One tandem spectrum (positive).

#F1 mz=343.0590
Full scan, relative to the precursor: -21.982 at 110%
> 284.0186  32
> 283.2542  54
> 272.7458  9
> 254.7982  9
> 226.0590  26
> 197.7717  9
> 168.0994  14
> 168.0620  42
> 167.0293  100 "C6H8NaO4+"
> 152.0287  40
> 123.0587  34
> 120.0439  41
> 107.0462  9 "C5H8NaO+"
> 61.0392  43
> 61.0274  58 "C2H5O2+"
> 61.0186  9
> 55.0539  61 "C4H7+"
> 45.0332  87 "C2H5O+"
Annotation: Ion formula C12H16NaO10+; adduct and structure open. Another ion of the same compound would help confirm this. RT 3.9 min. Collision energy 20.

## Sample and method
Organism: Homo sapiens
Acquired on: Bruker TIMS tof MS
This injection: material: urine; extract: untreated raw urine; factor: Metabolite peak Area; sample source: Urine
Study: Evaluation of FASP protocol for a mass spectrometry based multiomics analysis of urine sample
